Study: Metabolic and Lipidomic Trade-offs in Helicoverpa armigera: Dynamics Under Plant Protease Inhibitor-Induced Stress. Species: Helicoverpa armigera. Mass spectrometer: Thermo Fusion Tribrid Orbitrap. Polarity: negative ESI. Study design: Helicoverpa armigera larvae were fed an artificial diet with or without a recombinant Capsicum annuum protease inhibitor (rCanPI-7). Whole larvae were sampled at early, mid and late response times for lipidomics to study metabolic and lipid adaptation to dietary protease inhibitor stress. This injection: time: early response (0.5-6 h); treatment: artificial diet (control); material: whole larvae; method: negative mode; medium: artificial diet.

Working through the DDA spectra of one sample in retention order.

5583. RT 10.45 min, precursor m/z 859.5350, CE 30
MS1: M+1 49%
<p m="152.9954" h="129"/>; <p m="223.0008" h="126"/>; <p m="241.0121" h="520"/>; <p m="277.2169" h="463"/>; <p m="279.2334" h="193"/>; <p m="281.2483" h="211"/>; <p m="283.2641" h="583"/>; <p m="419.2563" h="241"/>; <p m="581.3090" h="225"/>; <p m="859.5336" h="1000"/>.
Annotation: Lipid: PI 36:3 (C45H81O13P, [M-H]-).
Peaks: 859.5336: C45H80O13P- (precursor) | 581.3090: C27H50O11P- | 419.2563: C21H40O6P- | 283.2641: C18H35O2- | 281.2483: C18H33O2- | 279.2334: C18H31O2- | 277.2169: C18H29O2- | 241.0121: C6H10O8P- | 223.0008: C6H8O7P- | 152.9954: C3H6O5P-

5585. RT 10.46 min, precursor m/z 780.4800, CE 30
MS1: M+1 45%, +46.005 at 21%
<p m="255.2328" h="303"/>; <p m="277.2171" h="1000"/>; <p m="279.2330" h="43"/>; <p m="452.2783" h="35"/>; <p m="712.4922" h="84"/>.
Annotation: [M-H+HCOONa]- of PE 34:3, C39H72NO8P. Another ion of the same compound would help confirm this. Confidence 0.92.
Peaks: 279.2330: C18H31O2- | 277.2171: C18H29O2- | 255.2328: C16H31O2-

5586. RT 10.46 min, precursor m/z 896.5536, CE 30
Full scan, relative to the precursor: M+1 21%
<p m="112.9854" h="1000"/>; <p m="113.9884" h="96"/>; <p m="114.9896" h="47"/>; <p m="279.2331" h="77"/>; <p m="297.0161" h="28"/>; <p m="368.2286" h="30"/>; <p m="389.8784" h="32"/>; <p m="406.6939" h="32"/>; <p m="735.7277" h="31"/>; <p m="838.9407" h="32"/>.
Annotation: No confident match or formula.

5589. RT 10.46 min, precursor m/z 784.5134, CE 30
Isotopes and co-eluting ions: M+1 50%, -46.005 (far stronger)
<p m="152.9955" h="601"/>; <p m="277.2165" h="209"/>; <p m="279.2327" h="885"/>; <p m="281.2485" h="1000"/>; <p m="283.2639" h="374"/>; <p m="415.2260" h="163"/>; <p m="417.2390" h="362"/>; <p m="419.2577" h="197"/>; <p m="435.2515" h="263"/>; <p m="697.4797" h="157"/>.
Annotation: [M-H]- of PS 18:1_18:2, C42H76NO10P (rule-based lipid annotation).
Peaks: 697.4797: C39H70O8P- loss of C3H5NO2 | 435.2515: C21H40O7P- | 417.2390: C21H38O6P- | 283.2639: C18H35O2- | 281.2485: C18H33O2- | 279.2327: C18H31O2- | 277.2165: C18H29O2- | 152.9955: C3H6O5P-

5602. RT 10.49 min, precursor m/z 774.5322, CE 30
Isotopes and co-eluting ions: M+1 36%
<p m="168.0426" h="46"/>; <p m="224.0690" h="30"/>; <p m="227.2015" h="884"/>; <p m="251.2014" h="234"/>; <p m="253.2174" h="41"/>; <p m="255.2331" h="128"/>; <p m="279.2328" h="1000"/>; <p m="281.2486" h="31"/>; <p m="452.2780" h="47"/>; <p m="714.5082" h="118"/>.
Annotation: Level 3: PC 14:0_18:2 | C40H76NO8P | [M+HCOO]-.
Peaks: 714.5082: C39H73NO8P- loss of C2H4O2 | 452.2780: C21H43NO7P- | 279.2328: C18H31O2- | 255.2331: C16H31O2- | 253.2174: C16H29O2- | 251.2014: C16H27O2- | 227.2015: C14H27O2- | 168.0426: C4H11NO4P-

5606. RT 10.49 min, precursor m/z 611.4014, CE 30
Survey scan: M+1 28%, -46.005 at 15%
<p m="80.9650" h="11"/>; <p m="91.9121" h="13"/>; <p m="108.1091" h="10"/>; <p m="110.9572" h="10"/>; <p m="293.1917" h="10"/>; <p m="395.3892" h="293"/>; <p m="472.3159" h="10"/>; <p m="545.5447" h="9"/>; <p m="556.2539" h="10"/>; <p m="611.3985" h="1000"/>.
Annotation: Unknown.

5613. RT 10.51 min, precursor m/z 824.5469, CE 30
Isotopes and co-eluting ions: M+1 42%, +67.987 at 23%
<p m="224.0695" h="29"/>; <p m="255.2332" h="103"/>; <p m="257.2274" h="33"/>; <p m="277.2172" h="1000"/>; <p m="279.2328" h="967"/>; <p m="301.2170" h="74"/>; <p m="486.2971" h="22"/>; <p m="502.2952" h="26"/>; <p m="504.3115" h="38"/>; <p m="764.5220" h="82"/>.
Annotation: PC 18:2_18:3, C44H78NO8P, [M+HCOO]-; phosphatidylcholine by its class-specific fragments.
Peaks: 764.5220: C43H75NO8P- loss of C2H4O2 | 301.2170: C20H29O2- | 279.2328: C18H31O2- | 277.2172: C18H29O2- | 255.2332: C16H31O2-

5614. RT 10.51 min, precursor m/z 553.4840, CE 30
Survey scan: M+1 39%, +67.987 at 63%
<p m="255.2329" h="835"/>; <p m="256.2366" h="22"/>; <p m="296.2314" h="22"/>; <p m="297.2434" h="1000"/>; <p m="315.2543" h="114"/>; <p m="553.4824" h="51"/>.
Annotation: Composition C34H65O5-; not identified further. Likely class: Fatty Acyls. Confidence 0.98.
Peaks: 553.4824: C34H65O5- (precursor) | 315.2543: C18H35O4- | 297.2434: C18H33O3- | 255.2329: C16H31O2-
